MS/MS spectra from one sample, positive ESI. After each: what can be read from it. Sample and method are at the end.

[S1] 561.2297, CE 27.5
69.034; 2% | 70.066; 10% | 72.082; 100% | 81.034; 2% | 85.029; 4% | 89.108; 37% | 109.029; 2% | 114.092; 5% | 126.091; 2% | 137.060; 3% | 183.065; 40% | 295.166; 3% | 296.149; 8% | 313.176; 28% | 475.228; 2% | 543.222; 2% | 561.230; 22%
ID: Unassigned.

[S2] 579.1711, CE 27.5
134.036; 2% | 137.023; 6% (C7H5O3+) | 213.055; 3% | 214.063; 3% | 225.055; 7% (C14H9O3+) | 253.050; 7% (C15H9O4+) | 269.045; 2% | 270.052; 18% (C15H10O5+•) | 285.076; 100% (C16H13O5+)
ID: The ion is C27H31O14+. Likely class: Isoflavonoids. Confidence 1.00.

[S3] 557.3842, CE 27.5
55.055; 20% (C4H7+) | 67.055; 47% (C5H7+) | 69.071; 17% (C5H9+) | 79.055; 42% (C6H7+) | 81.071; 44% (C6H9+) | 91.055; 45% (C7H7+) | 93.071; 42% (C7H9+) | 95.086; 33% (C7H11+) | 105.070; 40% (C8H9+) | 107.086; 21% (C8H11+) | 109.102; 12% (C8H13+) | 117.070; 18% (C9H9+) | 119.086; 32% (C9H11+) | 121.102; 13% (C9H13+) | 129.070; 19% (C10H9+) | 131.086; 29% (C10H11+) | 133.101; 20% (C10H13+) | 143.086; 25% (C11H11+) | 145.101; 28% (C11H13+) | 147.117; 18% (C11H15+) | 155.086; 18% (C12H11+) | 157.101; 21% (C12H13+) | 159.117; 19% (C12H15+) | 169.101; 23% (C13H13+) | 171.117; 22% (C13H15+) | 181.101; 16% (C14H13+) | 183.117; 19% (C14H15+) | 185.133; 16% (C14H17+) | 195.117; 13% (C15H15+) | 197.133; 15% (C15H17+) | 259.206; 15% (C18H27O+) | 447.326; 25% (C31H43O2+) | 465.337; 27% (C31H45O3+) | 483.348; 16% (C31H47O4+) | 539.373; 100% (C34H51O5+) | 557.384; 59% (C34H53O6+ (precursor))
ID: The ion is C34H53O6+. Confidence 1.00.

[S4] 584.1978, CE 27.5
55.019; 2% | 69.034; 5% (C4H5O+) | 81.034; 4% (C5H5O+) | 85.029; 9% (C4H5O2+) | 87.008; 4% | 97.029; 5% (C5H5O2+) | 99.045; 2% | 105.019; 2% | 109.029; 5% (C6H5O2+) | 127.039; 7% (C6H7O3+) | 138.031; 7% | 145.050; 2% | 147.044; 4% | 153.055; 100% (C8H9O3+) | 159.029; 2% | 179.070; 4% (C10H11O3+) | 221.081; 2% | 261.075; 2% | 319.117; 4% | 427.140; 5% (C23H23O8+)
ID: C26H34NO14+; most likely C26H30O14 as [M+NH4]+. No structure assigned. Confidence 0.99.

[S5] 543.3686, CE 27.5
53.039; 3% | 55.055; 13% (C4H7+) | 67.055; 34% (C5H7+) | 69.071; 10% (C5H9+) | 79.055; 42% (C6H7+) | 81.034; 3% | 81.071; 32% (C6H9+) | 83.050; 4% | 83.086; 8% (C6H11+) | 91.055; 21% (C7H7+) | 93.070; 55% (C7H9+) | 95.050; 7% (C6H7O+) | 95.086; 41% (C7H11+) | 97.029; 3% | 97.065; 4% (C6H9O+) | 99.045; 4% | 105.070; 15% (C8H9+) | 107.050; 7% (C7H7O+) | 107.086; 34% (C8H11+) | 109.102; 7% (C8H13+) | 117.070; 11% (C9H9+) | 119.086; 14% (C9H11+) | 121.065; 5% (C8H9O+) | 121.101; 19% (C9H13+) | 131.086; 6% (C10H11+) | 133.101; 7% (C10H13+) | 135.117; 40% (C10H15+) | 145.101; 25% (C11H13+) | 147.117; 4% | 149.133; 3% | 159.117; 3% | 163.112; 48% (C11H15O+) | 181.122; 12% (C11H17O2+) | 227.128; 100% (C12H19O4+) | 261.222; 6% (C18H29O+) | 543.368; 54% (C33H51O6+ (precursor))
ID: The ion is C33H51O6+. Confidence 0.94.

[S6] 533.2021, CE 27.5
57.034; 3% | 61.029; 4% | 69.034; 16% (C4H5O+) | 69.071; 5% (C5H9+) | 79.055; 2% | 81.034; 6% (C5H5O+) | 85.029; 30% (C4H5O2+) | 87.045; 3% | 91.055; 3% | 97.029; 9% (C5H5O2+) | 99.044; 3% | 107.050; 3% | 109.029; 8% (C6H5O2+) | 119.050; 3% | 127.039; 6% (C6H7O3+) | 135.044; 4% | 138.031; 7% | 145.050; 4% | 147.044; 13% (C9H7O2+) | 149.023; 3% | 153.055; 100% (C8H9O3+) | 163.075; 12% (C10H11O2+) | 167.034; 3% | 169.050; 4% (C8H9O4+) | 175.039; 3% | 177.091; 5% (C11H13O2+) | 179.070; 4% | 187.075; 3% | 205.086; 54% (C12H13O3+) | 231.102; 9% (C14H15O3+) | 285.076; 13% (C16H13O5+) | 287.091; 5% (C16H15O5+) | 297.075; 11% | 315.086; 6% | 353.139; 3% | 371.149; 61% (C21H23O6+)
ID: The ion is C27H33O11+. Confidence 0.98.

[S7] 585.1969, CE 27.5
85.029; 2% | 91.055; 4% | 119.050; 5% (C8H7O+) | 138.031; 12% (C7H6O3+•) | 147.044; 11% (C9H7O2+) | 153.055; 100% (C8H9O3+) | 179.070; 9% (C10H11O3+) | 183.080; 2% | 201.091; 4% (C13H13O2+) | 213.091; 9% (C14H13O2+) | 227.107; 4% (C15H15O2+) | 237.091; 3% | 255.102; 18% (C16H15O3+) | 269.117; 2% | 297.112; 7% (C18H17O4+) | 367.154; 4% | 379.154; 6% (C23H23O5+) | 401.124; 2% | 419.133; 3% | 421.165; 12% (C25H25O6+) | 463.176; 3% | 567.187; 3% | 585.197; 6% (C30H33O12+ (precursor))
ID: Best ion formula, uncertain: C30H33O12+. Confidence 0.76.

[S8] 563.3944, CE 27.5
55.055; 18% (C4H7+) | 57.034; 7% (C3H5O+) | 67.055; 64% (C5H7+) | 69.071; 17% (C5H9+) | 79.055; 38% (C6H7+) | 81.071; 100% (C6H9+) | 83.050; 6% (C5H7O+) | 83.086; 9% (C6H11+) | 91.055; 29% (C7H7+) | 93.070; 41% (C7H9+) | 95.086; 48% (C7H11+) | 105.070; 36% (C8H9+) | 107.086; 28% (C8H11+) | 109.102; 21% (C8H13+) | 117.070; 6% (C9H9+) | 119.086; 30% (C9H11+) | 121.101; 30% (C9H13+) | 123.117; 24% (C9H15+) | 131.086; 11% (C10H11+) | 133.101; 11% (C10H13+) | 135.117; 11% (C10H15+) | 145.101; 10% (C11H13+) | 147.117; 51% (C11H15+) | 149.132; 7% (C11H17+) | 159.117; 8% (C12H15+) | 165.128; 28% (C11H17O+) | 173.132; 6% (C13H17+) | 229.143; 6% (C12H21O4+) | 243.210; 8% | 261.222; 33% (C18H29O+) | 267.159; 38% (C15H23O4+) | 285.170; 40% (C15H25O5+) | 317.246; 8% | 335.258; 39% | 545.384; 20% (C33H53O6+) | 563.395; 7% (C33H55O7+ (precursor))
ID: The ion is C33H55O7+. Confidence 0.98.

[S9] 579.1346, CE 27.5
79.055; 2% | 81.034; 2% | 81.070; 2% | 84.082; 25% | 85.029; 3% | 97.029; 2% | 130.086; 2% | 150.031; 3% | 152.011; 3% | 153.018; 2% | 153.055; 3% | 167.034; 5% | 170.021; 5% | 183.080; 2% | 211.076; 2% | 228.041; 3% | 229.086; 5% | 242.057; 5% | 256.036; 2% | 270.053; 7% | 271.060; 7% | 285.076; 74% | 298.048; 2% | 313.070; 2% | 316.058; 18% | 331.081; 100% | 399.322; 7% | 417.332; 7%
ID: Not annotated.

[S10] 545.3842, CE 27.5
55.055; 30% (C4H7+) | 67.055; 69% (C5H7+) | 69.071; 17% (C5H9+) | 79.055; 42% (C6H7+) | 81.034; 18% (C5H5O+) | 81.071; 70% (C6H9+) | 83.086; 18% (C6H11+) | 91.055; 35% (C7H7+) | 93.071; 50% (C7H9+) | 95.050; 20% (C6H7O+) | 95.086; 53% (C7H11+) | 97.102; 18% (C7H13+) | 105.070; 33% (C8H9+) | 107.086; 33% (C8H11+) | 109.102; 25% (C8H13+) | 117.070; 13% (C9H9+) | 119.086; 26% (C9H11+) | 121.102; 16% (C9H13+) | 123.117; 11% (C9H15+) | 125.097; 14% (C8H13O+) | 131.086; 21% (C10H11+) | 133.101; 19% (C10H13+) | 135.117; 20% (C10H15+) | 145.101; 22% (C11H13+) | 147.117; 13% (C11H15+) | 159.117; 14% (C12H15+) | 163.112; 16% (C11H15O+) | 173.133; 10% (C13H17+) | 227.128; 35% (C12H19O4+) | 261.221; 12% (C18H29O+) | 267.159; 19% (C15H23O4+) | 301.253; 15% (C21H33O+) | 335.258; 15% | 453.337; 11% (C30H45O3+) | 527.374; 47% (C33H51O5+) | 545.384; 100% (C33H53O6+ (precursor))
ID: The ion is C33H53O6+. Confidence 0.94.

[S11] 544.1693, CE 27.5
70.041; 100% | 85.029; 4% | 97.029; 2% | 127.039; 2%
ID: No annotation.

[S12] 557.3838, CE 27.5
55.055; 19% (C4H7+) | 67.055; 43% (C5H7+) | 69.071; 16% (C5H9+) | 79.055; 41% (C6H7+) | 81.071; 46% (C6H9+) | 91.055; 41% (C7H7+) | 93.070; 39% (C7H9+) | 95.086; 27% (C7H11+) | 105.070; 39% (C8H9+) | 107.086; 21% (C8H11+) | 109.102; 15% (C8H13+) | 117.070; 23% (C9H9+) | 119.086; 31% (C9H11+) | 121.101; 13% (C9H13+) | 129.070; 21% (C10H9+) | 131.086; 34% (C10H11+) | 133.101; 19% (C10H13+) | 143.086; 25% (C11H11+) | 145.101; 24% (C11H13+) | 147.117; 20% (C11H15+) | 155.086; 20% (C12H11+) | 157.101; 21% (C12H13+) | 159.117; 17% (C12H15+) | 169.101; 24% (C13H13+) | 171.117; 23% (C13H15+) | 173.132; 15% (C13H17+) | 181.101; 14% (C14H13+) | 183.117; 21% (C14H15+) | 185.133; 18% (C14H17+) | 197.132; 13% (C15H17+) | 437.341; 14% | 447.326; 26% (C31H43O2+) | 465.337; 25% (C31H45O3+) | 483.348; 16% (C31H47O4+) | 539.373; 100% (C34H51O5+) | 557.384; 63% (C34H53O6+ (precursor))
ID: The ion is C34H53O6+. Confidence 1.00.

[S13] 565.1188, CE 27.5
228.042; 2% | 274.048; 4% | 301.034; 10% (C15H9O7+) | 302.042; 48% (C15H10O7+•) | 303.049; 4% | 317.066; 100% (C16H13O7+) | 565.118; 3% (C25H25O15+ (precursor))
ID: C25H25O15+; most likely C25H24O15 as [M+H]+. No structure assigned. Likely class: Flavonoids. Confidence 0.93.

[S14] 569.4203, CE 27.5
55.055; 40% (C4H7+) | 67.055; 53% (C5H7+) | 69.071; 21% (C5H9+) | 79.055; 40% (C6H7+) | 81.071; 48% (C6H9+) | 83.086; 28% (C6H11+) | 91.055; 52% (C7H7+) | 93.070; 57% (C7H9+) | 95.050; 30% (C6H7O+) | 95.086; 31% (C7H11+) | 105.070; 52% (C8H9+) | 107.049; 12% (C7H7O+) | 107.086; 33% (C8H11+) | 109.102; 19% (C8H13+) | 117.070; 19% (C9H9+) | 119.086; 47% (C9H11+) | 121.102; 28% (C9H13+) | 131.086; 24% (C10H11+) | 133.101; 43% (C10H13+) | 135.117; 19% (C10H15+) | 145.101; 32% (C11H13+) | 147.117; 24% (C11H15+) | 149.096; 25% (C10H13O+) | 157.101; 12% (C12H13+) | 159.117; 19% (C12H15+) | 161.132; 11% (C12H17+) | 163.112; 33% (C11H15O+) | 171.117; 11% (C13H15+) | 173.132; 12% (C13H17+) | 223.132; 17% | 239.179; 13% (C18H23+) | 257.190; 14% (C18H25O+) | 275.201; 100% (C18H27O2+) | 277.217; 21% (C18H29O2+) | 293.211; 25% (C18H29O3+) | 569.425; 19% (C36H57O5+ (precursor))
ID: The ion is C36H57O5+. Confidence 0.93.

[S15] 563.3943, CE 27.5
55.055; 19% (C4H7+) | 57.034; 8% (C3H5O+) | 67.055; 68% (C5H7+) | 69.071; 21% (C5H9+) | 79.055; 38% (C6H7+) | 81.071; 100% (C6H9+) | 83.086; 11% (C6H11+) | 91.055; 32% (C7H7+) | 93.070; 40% (C7H9+) | 95.050; 8% (C6H7O+) | 95.086; 53% (C7H11+) | 97.065; 7% (C6H9O+) | 105.070; 33% (C8H9+) | 107.086; 29% (C8H11+) | 109.102; 21% (C8H13+) | 117.070; 9% (C9H9+) | 119.086; 26% (C9H11+) | 121.102; 28% (C9H13+) | 123.117; 26% (C9H15+) | 131.086; 11% (C10H11+) | 133.101; 17% (C10H13+) | 135.117; 17% (C10H15+) | 145.101; 12% (C11H13+) | 147.117; 42% (C11H15+) | 149.133; 8% (C11H17+) | 159.117; 7% (C12H15+) | 165.128; 17% (C11H17O+) | 173.133; 6% (C13H17+) | 243.211; 7% (C18H27+) | 261.222; 26% (C18H29O+) | 267.159; 36% (C15H23O4+) | 285.170; 29% (C15H25O5+) | 317.248; 9% (C21H33O2+) | 335.258; 43% (C21H35O3+) | 545.382; 25% | 563.392; 24% (C33H55O7+ (precursor))
ID: The ion is C33H55O7+. Confidence 0.98.

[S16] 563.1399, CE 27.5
117.034; 3% | 139.039; 2% | 145.029; 7% (C9H5O2+) | 148.052; 2% | 167.034; 8% (C8H7O4+) | 175.039; 5% (C10H7O3+) | 177.055; 17% (C10H9O3+) | 255.066; 4% (C15H11O4+) | 259.096; 3% | 269.081; 5% (C16H13O4+) | 272.069; 2% | 300.063; 5% | 315.086; 100% (C17H15O6+)
ID: C26H27O14+; most likely C26H26O14 as [M+H]+. No structure assigned. Confidence 0.97.

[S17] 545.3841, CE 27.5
55.055; 32% (C4H7+) | 67.055; 71% (C5H7+) | 69.071; 18% (C5H9+) | 79.055; 44% (C6H7+) | 81.034; 24% (C5H5O+) | 81.071; 58% (C6H9+) | 83.086; 23% (C6H11+) | 91.055; 35% (C7H7+) | 93.071; 48% (C7H9+) | 95.050; 19% (C6H7O+) | 95.086; 44% (C7H11+) | 97.102; 21% (C7H13+) | 105.070; 38% (C8H9+) | 107.086; 32% (C8H11+) | 109.102; 26% (C8H13+) | 117.070; 14% (C9H9+) | 119.086; 30% (C9H11+) | 121.102; 18% (C9H13+) | 125.096; 18% (C8H13O+) | 131.086; 28% (C10H11+) | 133.102; 23% (C10H13+) | 135.117; 12% (C10H15+) | 143.086; 11% (C11H11+) | 145.101; 19% (C11H13+) | 147.117; 13% (C11H15+) | 159.117; 16% (C12H15+) | 189.112; 12% (C9H17O4+) | 227.128; 17% (C12H19O4+) | 261.221; 12% (C18H29O+) | 267.160; 16% (C15H23O4+) | 301.252; 18% | 335.258; 17% | 453.337; 14% (C30H45O3+) | 471.346; 13% | 527.374; 56% (C33H51O5+) | 545.384; 100% (C33H53O6+ (precursor))
ID: The ion is C33H53O6+. Confidence 0.94.

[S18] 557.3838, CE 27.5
55.055; 26% (C4H7+) | 67.055; 53% (C5H7+) | 69.034; 16% (C4H5O+) | 69.071; 19% (C5H9+) | 79.055; 52% (C6H7+) | 81.071; 52% (C6H9+) | 91.055; 47% (C7H7+) | 93.071; 49% (C7H9+) | 95.086; 36% (C7H11+) | 105.070; 41% (C8H9+) | 107.086; 23% (C8H11+) | 109.102; 18% (C8H13+) | 117.070; 19% (C9H9+) | 119.086; 35% (C9H11+) | 121.102; 16% (C9H13+) | 129.070; 17% (C10H9+) | 131.086; 34% (C10H11+) | 133.101; 22% (C10H13+) | 143.086; 25% (C11H11+) | 145.101; 30% (C11H13+) | 147.117; 21% (C11H15+) | 155.086; 22% (C12H11+) | 157.102; 24% (C12H13+) | 159.117; 20% (C12H15+) | 169.102; 20% (C13H13+) | 171.117; 24% (C13H15+) | 181.101; 16% (C14H13+) | 183.117; 14% (C14H15+) | 185.133; 15% (C14H17+) | 197.133; 18% (C15H17+) | 259.206; 15% (C18H27O+) | 447.326; 24% (C31H43O2+) | 465.337; 28% (C31H45O3+) | 483.347; 16% (C31H47O4+) | 539.373; 100% (C34H51O5+) | 557.385; 56% (C34H53O6+ (precursor))
ID: The ion is C34H53O6+. Confidence 1.00.

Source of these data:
Study organism: Pterocarpus macrocarpus
Instrument: Q Exactive
Data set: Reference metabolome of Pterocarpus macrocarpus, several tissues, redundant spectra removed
